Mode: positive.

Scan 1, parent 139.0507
mz[139.051]=10,mz[122.042]=4,mz[121.040]=62 C6H5N2O+ (H2O lost),mz[96.067]=7,mz[95.061]=16 C5H7N2+ (CO2 lost),mz[94.048]=5,mz[93.045]=100 C5H5N2+ (CH2O2 lost),mz[66.035]=4 C4H4N+ (C2H3NO2 lost)
What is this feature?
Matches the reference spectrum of Urocanic acid. Formula C6H6N2O2, ion [M+H]+, structure O=C(O)C=Cc1c[nH]cn1. Class: Organoheterocyclic compounds / Azoles. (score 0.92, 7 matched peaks). Observed at 0.3 min.

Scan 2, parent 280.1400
mz[262.130]=43 C11H20NO6+ (H2O lost),mz[244.119]=44 C11H18NO5+ (2 H2O lost),mz[217.128]=10,mz[216.124]=100 C10H18NO4+ (CH2O2 + H2O lost),mz[198.113]=34 C10H16NO3+ (CH6O4 lost),mz[161.069]=17,mz[130.087]=17 C6H12NO2+ (C5H10O5 lost),mz[127.040]=11 C6H7O3+ (C5H15NO4 lost),mz[114.091]=12 C6H12NO+ (C5H10O6 lost),mz[84.081]=16 C5H10N+ (C6H12O7 lost)
Annotation?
C11H22NO7+; most likely C11H21NO7 as [M+H]+. No structure assigned. Likely class: Carboxylic acids and derivatives. Observed at 0.3 min.
Chance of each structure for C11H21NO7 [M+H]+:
  0.22 CC(C)C(NCC(=O)C(O)C(O)C(O)CO)C(=O)O
  0.20 N-(1-Deoxy-1-fructosyl)valine, CC(C)C(NCC1(O)OC(CO)C(O)C1O)C(=O)O
  0.19 N-(1-deoxy-fructopyranos-1-yl)-valine betaine, CC(C)C(NCC1(O)OCC(O)C(O)C1O)C(=O)O
  0.08 CC(C)C(NC(C=O)C(O)C(O)C(O)CO)C(=O)O
  0.31 something else

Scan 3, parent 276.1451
mz[258.134]=23 C12H20NO5+ (H2O lost),mz[230.140]=100 C11H20NO4+ (CH2O2 lost),mz[212.130]=42 C11H18NO3+ (CH2O2 + H2O lost),mz[161.069]=28,mz[138.056]=18 C7H8NO2+ (C5H14O4 lost),mz[132.102]=13 C6H14NO2+ (C6H8O4 lost),mz[128.107]=20 C7H14NO+ (C5H8O5 lost),mz[112.040]=14 C5H6NO2+ (C7H16O4 lost),mz[98.096]=14 C6H12N+ (C6H10O6 lost),mz[86.096]=20 C5H12N+ (C7H10O6 lost)
Annotation?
Ion formula C12H22NO6+; adduct and structure open. Likely class: Carboxylic acids and derivatives. Observed at 0.4 min.
Chance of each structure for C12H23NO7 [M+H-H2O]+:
  0.18 CC(C)CC(NCC(=O)C(O)C(O)C(O)CO)C(=O)O
  0.16 CC(C)CC(NC(C=O)C(O)C(O)C(O)CO)C(=O)O
  0.66 something else

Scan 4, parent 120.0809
mz[120.081]=12 precursor,mz[106.048]=4,mz[105.044]=53,mz[104.055]=5,mz[103.054]=100 C8H7+ (NH3 lost),mz[102.045]=5,mz[95.049]=30,mz[91.055]=32 C7H7+ (CH3N lost),mz[80.049]=5 C5H6N+ (C3H4 lost),mz[77.038]=27 C6H5+ (C2H5N lost)
Best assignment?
Ion formula C8H10N+; adduct and structure open. May be an in-source fragment. Observed at 0.5 min.

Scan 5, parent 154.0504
mz[154.051]=100 precursor,mz[140.035]=4 C6H6NO3+ (CH2 lost),mz[139.028]=5,mz[136.038]=5 C7H6NO2+ (H2O lost),mz[126.055]=29 C6H8NO2+ (CO lost),mz[110.061]=20 C6H8NO+ (CO2 lost),mz[109.053]=6,mz[108.044]=20 C6H6NO+ (CH2O2 lost),mz[96.043]=7 C5H6NO+ (C2H2O2 lost),mz[92.050]=9 C6H6N+ (CH2O3 lost)
Annotation?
C7H8NO3+; most likely C7H7NO3 as [M+H]+. No structure assigned. Likely class: Pyridines and derivatives. Observed at 0.6 min.
Chance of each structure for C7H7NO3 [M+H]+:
  0.18 1-Methyl-6-oxo-1,6-dihydropyridine-3-carboxylic acid, Cn1cc(C(=O)O)ccc1=O
  0.82 something else

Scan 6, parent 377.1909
mz[359.184]=10 C16H27N2O7+ (H2O lost),mz[341.170]=25 C16H25N2O6+ (2 H2O lost),mz[293.148]=24 C15H21N2O4+ (CH8O4 lost),mz[234.137]=9,mz[217.127]=9,mz[216.123]=100 C10H18NO4+ (C6H11NO4 lost),mz[198.112]=12 C10H16NO3+ (C6H13NO5 lost),mz[150.092]=12 C9H12NO+,mz[149.060]=30 C9H9O2+,mz[116.069]=9
Identity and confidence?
C16H29N2O8+; most likely C16H28N2O8 as [M+H]+. No structure assigned. Likely class: Carboxylic acids and derivatives. Observed at 0.6 min.
Chance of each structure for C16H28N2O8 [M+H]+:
  0.14 CC(C)C(NCC(=O)C(O)C(O)C(O)CO)C(=O)N1CCCC1C(=O)O (in silico)
  0.86 something else

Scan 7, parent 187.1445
mz[174.984]=19,mz[145.134]=24 C7H17N2O+ (C2H2O lost),mz[132.101]=10 C6H14NO2+ (C3H5N lost),mz[128.107]=38 C7H14NO+ (C2H5NO lost),mz[126.091]=21 C7H12NO+ (C2H7NO lost),mz[114.064]=14,mz[109.066]=10 C7H9O+ (C2H10N2O lost),mz[98.060]=19 C5H8NO+ (C4H11NO lost),mz[86.097]=100 C5H12N+ (C4H7NO2 lost),mz[84.957]=14
Identity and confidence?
C9H19N2O2+; most likely C9H18N2O2 as [M+H]+. No structure assigned. Likely class: Carboxylic acids and derivatives. Observed at 0.7 min.
Chance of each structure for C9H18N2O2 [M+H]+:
  0.30 N-(5-acetamidopentyl)acetamide, CC(=O)NCCCCCNC(C)=O
  0.70 something else

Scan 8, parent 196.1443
mz[179.118]=26 C10H15N2O+ (NH3 lost),mz[174.983]=29,mz[151.124]=30 C9H15N2+ (CH3NO lost),mz[137.107]=30 C8H13N2+ (C2H5NO lost),mz[135.045]=14,mz[122.082]=14,mz[112.086]=26 C5H10N3+ (C5H8O lost),mz[109.076]=16 C6H9N2+ (C4H9NO lost),mz[96.068]=14,mz[95.060]=100 C5H7N2+ (C5H11NO lost)
Which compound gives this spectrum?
C10H18N3O+; most likely C10H17N3O as [M+H]+. No structure assigned. Observed at 0.7 min.

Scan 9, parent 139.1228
mz[139.123]=31 precursor,mz[124.099]=27,mz[123.091]=100 C7H11N2+ (CH4 lost),mz[122.084]=4,mz[109.076]=9 C6H9N2+ (C2H6 lost),mz[97.076]=20 C5H9N2+ (C3H6 lost),mz[96.067]=24,mz[95.059]=7 C5H7N2+ (C3H8 lost),mz[70.064]=4,mz[68.956]=4
Annotation?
C8H15N2+; most likely C8H14N2 as [M+H]+. No structure assigned. Observed at 0.8 min.

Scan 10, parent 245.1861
mz[228.160]=24 C12H22NO3+ (NH3 lost),mz[227.176]=14 C12H23N2O2+ (H2O lost),mz[217.076]=32,mz[215.079]=15,mz[203.023]=14,mz[199.066]=15,mz[159.034]=20,mz[132.101]=17 C6H14NO2+ (C6H11NO lost),mz[114.091]=100 C6H12NO+ (C6H13NO2 lost),mz[114.067]=12
Which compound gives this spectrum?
C12H25N2O3+; most likely C12H24N2O3 as [M+H]+. No structure assigned. Observed at 0.8 min.
Chance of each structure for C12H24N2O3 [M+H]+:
  0.28 N-(6-aminohexanoyl)-6-aminohexanoic acid, NCCCCCC(=O)NCCCCCC(=O)O
  0.09 2-(6-aminohexanoylamino)-4-methylpentanoic acid, CC(C)CC(NC(=O)CCCCCN)C(=O)O
  0.63 something else

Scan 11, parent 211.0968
mz[209.127]=9,mz[178.049]=8,mz[167.073]=8,mz[149.061]=45 C9H9O2+ (C2H6O2 lost),mz[135.079]=15 C9H11O+ (C2H4O3 lost),mz[134.097]=6,mz[111.094]=7,mz[106.036]=8,mz[105.034]=100 C7H5O+ (C4H10O3 lost),mz[95.050]=10 C6H7O+ (C5H8O3 lost)
Identity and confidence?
C11H15O4+; most likely C11H14O4 as [M+H]+. No structure assigned. Likely class: Benzene and substituted derivatives. Observed at 0.9 min.
Chance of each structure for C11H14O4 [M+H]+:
  0.32 2-(2-Hydroxyethoxy)ethyl benzoate, O=C(OCCOCCO)c1ccccc1
  0.28 2-(methoxymethoxy)ethyl benzoate, COCOCCOC(=O)c1ccccc1
  0.03 (2-hydroxy-3-methoxypropyl) benzoate, COCC(O)COC(=O)c1ccccc1
  0.37 something else

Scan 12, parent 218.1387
mz[215.021]=28,mz[198.995]=8,mz[197.010]=15,mz[179.002]=10,mz[172.134]=34 C9H18NO2+ (CH2O2 lost),mz[158.081]=10 C7H12NO3+ (C3H8O lost),mz[154.122]=100 C9H16NO+ (CH2O2 + H2O lost),mz[109.100]=12 C8H13+ (C2H7NO4 lost),mz[105.035]=17 C7H5O+ (C3H15NO3 lost),mz[84.044]=19 C4H6NO+ (C6H14O3 lost)
Identity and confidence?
Ion formula C10H20NO4+; adduct and structure open. Likely class: Carboxylic acids and derivatives. Observed at 1.0 min.

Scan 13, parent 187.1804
mz[174.984]=17,mz[170.156]=8,mz[146.060]=8,mz[143.071]=11,mz[118.064]=14,mz[115.053]=5,mz[102.970]=6,mz[86.096]=100 C5H12N+ (C5H11NO lost),mz[84.960]=8,mz[69.069]=5 C5H9+ (C5H14N2O lost)
Annotation?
C10H23N2O+; most likely C10H22N2O as [M+H]+. No structure assigned. Observed at 1.0 min.

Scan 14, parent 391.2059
mz[355.185]=24 C17H27N2O6+ (2 H2O lost),mz[309.181]=24 C16H25N2O4+ (CH6O4 lost),mz[307.164]=25 C16H23N2O4+ (CH8O4 lost),mz[248.148]=9 C11H22NO5+ (C6H9NO3 lost),mz[233.079]=32 C8H13N2O6+ (C9H18O2 lost),mz[231.142]=15,mz[230.138]=100 C11H20NO4+ (C6H11NO4 lost),mz[212.127]=20 C11H18NO3+ (C6H13NO5 lost),mz[164.107]=13 C10H14NO+,mz[116.071]=13 C5H10NO2+
What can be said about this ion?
C17H31N2O8+; most likely C17H30N2O8 as [M+H]+. No structure assigned. Likely class: Carboxylic acids and derivatives. Observed at 1.1 min.
Chance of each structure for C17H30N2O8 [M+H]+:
  0.17 CC(C)CC(NCC(=O)C(O)C(O)C(O)CO)C(=O)N1CCCC1C(=O)O (in silico)
  0.03 CCC(C)C(NCC(=O)C(O)C(O)C(O)CO)C(=O)N1CCCC1C(=O)O (in silico)
  0.80 something else

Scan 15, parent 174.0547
mz[167.048]=4,mz[163.026]=4,mz[146.060]=73 C9H8NO+ (CO lost),mz[129.049]=12,mz[129.022]=4,mz[128.048]=100 C9H6N+ (CH2O2 lost),mz[97.064]=5,mz[84.958]=5
What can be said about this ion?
Ion formula C10H8NO2+; adduct and structure open. Likely class: Indoles and derivatives. Observed at 1.2 min.
Chance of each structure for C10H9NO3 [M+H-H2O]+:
  0.30 (2-oxo-2,3-dihydro-1H-indol-3-yl)acetic acid, O=C(O)CC1C(O)=Nc2ccccc21
  0.70 something else

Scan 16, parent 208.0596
mz[174.984]=3,mz[163.058]=6,mz[162.054]=100 C9H8NO2+ (CH2O2 lost),mz[148.039]=8 C8H6NO2+ (C2H4O2 lost),mz[144.044]=24 C9H6NO+ (CH2O2 + H2O lost),mz[134.059]=16 C8H8NO+ (C2H2O3 lost),mz[116.049]=13 C8H6N+ (C2H4O4 lost)
What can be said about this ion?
C10H10NO4+; most likely C10H9NO4 as [M+H]+. No structure assigned. Likely class: Indoles and derivatives. Observed at 1.4 min.
Chance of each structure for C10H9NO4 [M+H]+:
  0.14 2-(7-hydroxy-2-oxo-1,3-dihydroindol-3-yl)acetic acid, O=C(O)CC1C(=O)Nc2c(O)cccc21
  0.05 2-(6-hydroxy-2-oxo-1,3-dihydroindol-3-yl)acetic acid, O=C(O)CC1C(=O)Nc2cc(O)ccc21
  0.03 2-(5-hydroxy-2-oxo-1,3-dihydroindol-3-yl)acetic acid, O=C(O)CC1C(=O)Nc2ccc(O)cc21 (in silico)
  0.78 something else

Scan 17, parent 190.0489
mz[162.056]=100 C9H8NO2+ (CO lost),mz[148.039]=10 C8H6NO2+ (C2H2O lost),mz[144.044]=20 C9H6NO+ (CH2O2 lost),mz[134.060]=19 C8H8NO+ (C2O2 lost),mz[120.080]=12,mz[118.065]=7 C8H8N+ (C2O3 lost),mz[116.049]=23 C8H6N+ (C2H2O3 lost),mz[107.050]=7 C7H7O+ (C3HNO2 lost),mz[105.069]=8,mz[84.959]=7
What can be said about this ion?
Ion formula C10H8NO3+; adduct and structure open. Observed at 1.4 min.

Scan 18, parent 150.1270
mz[116.049]=3,mz[105.035]=65,mz[96.051]=4,mz[95.048]=22,mz[92.056]=7,mz[91.053]=100 C7H7+ (C3H9N lost),mz[77.040]=14 C6H5+ (C4H11N lost)
What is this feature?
Ion formula C10H16N+; adduct and structure open. Likely class: Benzene and substituted derivatives. Observed at 1.6 min.

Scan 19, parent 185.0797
mz[174.983]=38,mz[154.062]=42,mz[153.054]=23 C8H9O3+ (CH4O lost),mz[139.038]=97 C7H7O3+ (C2H6O lost),mz[127.038]=38 C6H7O3+ (C3H6O lost),mz[125.059]=100 C7H9O2+ (C2H4O2 lost),mz[111.042]=35,mz[110.035]=49,mz[95.011]=32 C5H3O2+ (C4H10O2 lost),mz[84.959]=25
Best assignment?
Ion formula C9H13O4+; adduct and structure open. Likely class: Phenols. Observed at 2.1 min.

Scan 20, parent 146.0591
mz[146.059]=57 precursor,mz[132.044]=10 C8H6NO+ (CH2 lost),mz[130.065]=10,mz[129.047]=41,mz[128.049]=100 C9H6N+ (H2O lost),mz[117.057]=9,mz[105.042]=30,mz[91.055]=15 C7H7+ (C2HNO lost),mz[84.959]=8,mz[77.038]=15 C6H5+ (C3H3NO lost)
Which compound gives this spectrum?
Ion formula C9H8NO+; adduct and structure open. Likely class: Isoquinolines and derivatives. Observed at 2.6 min.

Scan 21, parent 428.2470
mz[426.227]=41,mz[425.224]=44,mz[411.220]=85 C18H35O10+ (NH3 lost),mz[261.132]=47,mz[155.069]=95 C8H11O3+,mz[133.085]=96 C6H13O3+,mz[111.043]=91 C6H7O2+,mz[99.044]=84 C5H7O2+,mz[89.060]=100 C4H9O2+,mz[87.043]=65 C4H7O2+
Which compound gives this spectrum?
Ion formula C18H38NO10+; adduct and structure open. Observed at 2.8 min.

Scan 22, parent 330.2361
mz[274.154]=10,mz[219.078]=6,mz[204.112]=7,mz[173.128]=6 C8H17N2O2+ (C8H15NO2 lost),mz[171.149]=12 C9H19N2O+ (C7H13NO3 lost),mz[150.063]=7,mz[149.059]=100 C9H9O2+ (C7H23N3O2 lost),mz[105.033]=23 C7H5O+,mz[86.096]=5 C5H12N+,mz[72.081]=11 C4H10N+
Annotation?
C16H32N3O4+; most likely C16H31N3O4 as [M+H]+. No structure assigned. Observed at 2.9 min.
Chance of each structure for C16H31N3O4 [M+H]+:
  0.07 Val-Val-Ile, CCC(C)C(NC(=O)C(NC(=O)C(N)C(C)C)C(C)C)C(=O)O
  0.05 Val-Val-Leu, CC(C)CC(NC(=O)C(NC(=O)C(N)C(C)C)C(C)C)C(=O)O
  0.88 something else

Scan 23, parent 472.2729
mz[455.247]=87 C20H39O11+ (NH3 lost),mz[261.133]=47,mz[217.107]=27 C10H17O5+,mz[177.113]=35 C8H17O4+,mz[155.070]=74 C8H11O3+,mz[133.085]=100 C6H13O3+,mz[111.043]=49 C6H7O2+,mz[99.043]=50 C5H7O2+,mz[89.059]=70 C4H9O2+,mz[87.044]=45 C4H7O2+
Annotation?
Ion formula C20H42NO11+; adduct and structure open. Observed at 2.9 min.

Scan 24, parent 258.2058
mz[258.207]=38 precursor,mz[241.198]=11,mz[240.196]=100 C14H26NO2+ (H2O lost),mz[231.054]=6,mz[222.185]=31 C14H24NO+ (2 H2O lost),mz[213.045]=5,mz[163.110]=6 C11H15O+ (C3H13NO2 lost),mz[121.100]=10 C9H13+ (C5H15NO3 lost),mz[95.085]=5 C7H11+ (C7H17NO3 lost),mz[81.069]=4 C6H9+ (C8H19NO3 lost)
Which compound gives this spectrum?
C14H28NO3+; most likely C14H27NO3 as [M+H]+. No structure assigned. Observed at 2.9 min.
Chance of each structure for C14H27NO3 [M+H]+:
  0.20 CC1NC(CCCCCCCC(=O)O)CCC1O
  0.80 something else

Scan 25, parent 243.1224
mz[241.190]=10,mz[217.075]=13,mz[179.107]=20 C11H15O2+ (CH2O2 + H2O lost),mz[165.092]=17 C10H13O2+ (C2H6O3 lost),mz[161.096]=17 C11H13O+ (CH6O4 lost),mz[137.096]=51 C9H13O+ (C3H6O4 lost),mz[133.101]=32 C10H13+ (C2H6O5 lost),mz[119.086]=100 C9H11+ (C3H8O5 lost),mz[105.070]=11 C8H9+ (C4H10O5 lost),mz[91.054]=22 C7H7+ (C5H12O5 lost)
Best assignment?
C12H19O5+; most likely C12H18O5 as [M+H]+. No structure assigned. Observed at 3.0 min.

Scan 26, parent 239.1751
mz[239.175]=53 precursor,mz[222.168]=11,mz[221.165]=100 C13H21N2O+ (H2O lost),mz[217.075]=3,mz[193.170]=17 C12H21N2+ (CH2O2 lost),mz[124.099]=3,mz[123.091]=12 C7H11N2+ (C6H12O2 lost),mz[110.083]=22,mz[109.075]=6 C6H9N2+ (C7H14O2 lost)
Best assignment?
C13H23N2O2+; most likely C13H22N2O2 as [M+H]+. No structure assigned. Observed at 3.1 min.

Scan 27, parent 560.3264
mz[544.304]=18,mz[543.300]=69 C24H47O13+ (NH3 lost),mz[305.161]=20 C14H25O7+,mz[177.113]=34 C8H17O4+,mz[155.071]=53 C8H11O3+,mz[133.086]=100 C6H13O3+,mz[111.044]=29 C6H7O2+,mz[99.044]=26 C5H7O2+,mz[89.060]=64 C4H9O2+,mz[87.044]=25 C4H7O2+
Identity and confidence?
C24H50NO13+; most likely C24H46O13 as [M+NH4]+. No structure assigned. Observed at 3.2 min.

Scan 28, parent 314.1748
mz[150.092]=11 C9H12NO+ (C10H12O2 lost),mz[149.060]=15 C9H9O2+ (C10H15NO lost),mz[133.065]=5 C9H9O+ (C10H15NO2 lost),mz[120.081]=4,mz[108.052]=6,mz[107.049]=100 C7H7O+,mz[105.033]=7 C7H5O+
Best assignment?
Ion formula C19H24NO3+; adduct and structure open. Observed at 3.2 min.

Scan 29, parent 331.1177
mz[295.096]=5 C18H15O4+ (2 H2O lost),mz[229.038]=4,mz[202.108]=3,mz[161.059]=13 C10H9O2+ (C8H10O4 lost),mz[155.107]=7,mz[150.062]=10,mz[149.060]=100 C9H9O2+ (C9H10O4 lost),mz[123.044]=15 C7H7O2+,mz[121.064]=4,mz[105.034]=15 C7H5O+
Which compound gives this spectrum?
C18H19O6+; most likely C18H18O6 as [M+H]+. No structure assigned. Likely class: Furanoid lignans. Observed at 3.2 min.
Chance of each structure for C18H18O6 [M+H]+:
  0.13 3,4-bis[(3,4-dihydroxyphenyl)methyl]oxolan-2-one, O=C1OCC(Cc2ccc(O)c(O)c2)C1Cc1ccc(O)c(O)c1
  0.06 O=C1OCC(Cc2cc(O)cc(O)c2)C1Cc1cc(O)cc(O)c1 (in silico)
  0.81 something else

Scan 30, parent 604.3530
mz[588.330]=20,mz[587.327]=66 C26H51O14+ (NH3 lost),mz[305.159]=19 C14H25O7+,mz[177.112]=39 C8H17O4+,mz[155.071]=49 C8H11O3+,mz[133.086]=100 C6H13O3+,mz[111.044]=21 C6H7O2+,mz[99.044]=23 C5H7O2+,mz[89.060]=53 C4H9O2+,mz[87.044]=18 C4H7O2+
What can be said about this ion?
C26H54NO14+; most likely C26H50O14 as [M+NH4]+. No structure assigned. Observed at 3.2 min.

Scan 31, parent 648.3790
mz[648.381]=16 precursor,mz[632.356]=23,mz[631.353]=65 C28H55O15+ (NH3 lost),mz[177.113]=41 C8H17O4+,mz[155.071]=43 C8H11O3+,mz[133.086]=100 C6H13O3+,mz[111.044]=19 C6H7O2+,mz[99.044]=17 C5H7O2+,mz[89.060]=49 C4H9O2+,mz[87.044]=18 C4H7O2+
What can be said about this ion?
C28H58NO15+; most likely C28H54O15 as [M+NH4]+. No structure assigned. Observed at 3.3 min.
Chance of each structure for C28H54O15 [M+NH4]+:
  0.08 OCCOCCOCCOCCOCCOCCOC1COC2C(OCCOCCOCCOCCOCCO)COC12 (in silico)
  0.05 O=C(O)CCCCC(=O)OCCOCCOCCOCCOCCOCCOCCOCCOCCOCCOCCO
  0.87 something else

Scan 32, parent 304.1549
mz[304.156]=19 precursor,mz[302.175]=8,mz[183.121]=8,mz[182.118]=100 C10H16NO2+ (C7H6O2 lost),mz[180.102]=9,mz[150.092]=16 C9H12NO+ (C8H10O3 lost),mz[123.044]=11,mz[119.049]=7 C8H7O+ (C9H15NO3 lost),mz[105.034]=13 C7H5O+ (C10H17NO3 lost),mz[82.065]=7 C5H8N+
Which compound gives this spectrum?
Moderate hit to Cocaine, COC(=O)C1C(OC(=O)c2ccccc2)CC2CCC1N2C; C17H21NO4 as [M+H]+. The formula is firmer than the structure. Class: Benzene and substituted derivatives. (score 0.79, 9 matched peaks). Observed at 3.4 min.

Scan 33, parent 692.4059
mz[692.406]=26 precursor,mz[676.384]=23,mz[675.380]=64 C30H59O16+ (NH3 lost),mz[177.113]=41 C8H17O4+,mz[155.071]=37 C8H11O3+,mz[133.086]=100 C6H13O3+,mz[111.044]=16 C6H7O2+,mz[99.044]=16 C5H7O2+,mz[89.060]=46 C4H9O2+,mz[87.044]=17 C4H7O2+
Annotation?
C30H62NO16+; most likely C30H58O16 as [M+NH4]+. No structure assigned. Observed at 3.4 min.
Chance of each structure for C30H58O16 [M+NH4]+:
  0.08 OCCOCCOCCOCCOCCOCCOC1COC2C(OCCOCCOCCOCCOCCOCCO)COC12 (in silico)
  0.04 O=C(O)CCCCC(=O)OCCOCCOCCOCCOCCOCCOCCOCCOCCOCCOCCOCCO
  0.03 O=C(CCCCC(=O)OCCOCCOCCOCCOCCOCCO)OCCOCCOCCOCCOCCOCCO (in silico)
  0.85 something else

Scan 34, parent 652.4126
mz[652.413]=13 precursor,mz[636.390]=9,mz[635.387]=22 C28H59O15+ (NH3 lost),mz[337.106]=10,mz[221.140]=10 C10H21O5+,mz[177.113]=45 C8H17O4+,mz[134.090]=7,mz[133.086]=100 C6H13O3+,mz[89.060]=58 C4H9O2+,mz[87.044]=7 C4H7O2+
What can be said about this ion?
Tentative: HO-PEG14-OH (C28H58O15, [M+NH4]+), O(CCO)CCOCCOCCOCCOCCOCCOCCOCCOCCOCCOCCOCCOCCO, or a close isomer. Observed at 3.4 min.

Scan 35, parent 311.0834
mz[311.084]=20 precursor,mz[245.106]=14 C12H13N4O2+ (H2O2S lost),mz[218.025]=9,mz[173.060]=8,mz[156.078]=100,mz[156.013]=44 C6H6NO2S+ (C6H9N3O2 lost),mz[155.070]=9 C8H11O3+ (C4H4N4OS lost),mz[154.062]=11,mz[108.045]=39 C6H6NO+,mz[92.050]=22 C6H6N+
Identity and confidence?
Ion formula C12H15N4O4S+; adduct and structure open. Likely class: Benzene and substituted derivatives. Observed at 3.8 min.

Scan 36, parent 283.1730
mz[281.227]=24,mz[264.218]=7,mz[263.216]=40,mz[235.220]=8,mz[152.133]=7,mz[147.083]=8,mz[133.066]=8 C9H9O+ (C10H14O lost),mz[121.067]=4,mz[108.054]=6,mz[107.050]=100 C7H7O+ (C12H16O lost)
What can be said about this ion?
Ion formula C19H23O2+; adduct and structure open. Observed at 4.1 min.
Chance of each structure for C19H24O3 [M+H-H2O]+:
  0.12 Centrolobol, Oc1ccc(CCCCC(O)CCc2ccc(O)cc2)cc1
  0.88 something else

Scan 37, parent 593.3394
mz[593.340]=12 precursor,mz[471.274]=24,mz[470.271]=100 C31H36NO3+ (C2H9N3O3 lost),mz[469.261]=7 C28H37O6+ (C5H8N4 lost),mz[468.255]=6 C31H34NO3+ (C2H11N3O3 lost),mz[346.188]=9,mz[345.185]=50 C24H25O2+,mz[344.177]=29,mz[343.170]=14 C24H23O2+
Best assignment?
C33H45N4O6+; most likely C33H44N4O6 as [M+H]+. No structure assigned. Likely class: Tetrapyrroles and derivatives. Observed at 4.1 min.
Chance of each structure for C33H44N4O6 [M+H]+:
  0.49 Urobilinogen, CCC1=C(C)C(Cc2[nH]c(Cc3[nH]c(CC4NC(=O)C(C)=C4CC)c(C)c3CCC(=O)O)c(CCC(=O)O)c2C)NC1=O
  0.03 CCC1=C(C)C(Cc2[nH]c(Cc3[nH]c(CC4NC(=O)C(CC)=C4C)c(C)c3CCC(=O)O)c(CCC(=O)O)c2C)NC1=O
  0.03 CCC=C(C)C(Cc1[nH]c(C=C2N=C(CC3NC(=O)C(C)=C3CC)C(C)=C2CCC(=O)O)c(CCC(=O)O)c1C)NC=O
  0.45 something else

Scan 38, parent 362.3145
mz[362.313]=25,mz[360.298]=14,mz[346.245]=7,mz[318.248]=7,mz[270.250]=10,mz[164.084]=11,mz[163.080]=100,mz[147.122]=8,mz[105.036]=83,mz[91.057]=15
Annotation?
Unassigned. Observed at 5.3 min.

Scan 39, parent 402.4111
mz[402.410]=100 precursor,mz[400.314]=22,mz[371.370]=13 C27H47+ (CH5N lost),mz[163.150]=18,mz[151.149]=11 C11H19+,mz[149.134]=28 C11H17+,mz[135.118]=18 C10H15+,mz[123.117]=15 C9H15+,mz[109.101]=21 C8H13+,mz[95.086]=18 C7H11+
Best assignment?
Ion formula C28H52N+; adduct and structure open. Likely class: Steroids and steroid derivatives. Observed at 8.7 min.

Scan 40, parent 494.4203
mz[494.421]=100 precursor,mz[492.408]=15,mz[491.429]=6,mz[478.418]=7,mz[477.416]=29,mz[476.412]=88 C30H54NO3+ (H2O lost),mz[476.329]=3,mz[386.367]=4 C23H48NO3+ (C7H8O lost),mz[226.945]=4,mz[158.961]=6
Best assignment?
Level 4: C30H55NO4 | [M+H]+. Observed at 9.9 min.

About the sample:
Sample origin: Homo sapiens
Mass spectrometer: impact
This injection: method: C18 RP-UHPLC, positive mode, Bruker Maxis Impact; material: Urine
Data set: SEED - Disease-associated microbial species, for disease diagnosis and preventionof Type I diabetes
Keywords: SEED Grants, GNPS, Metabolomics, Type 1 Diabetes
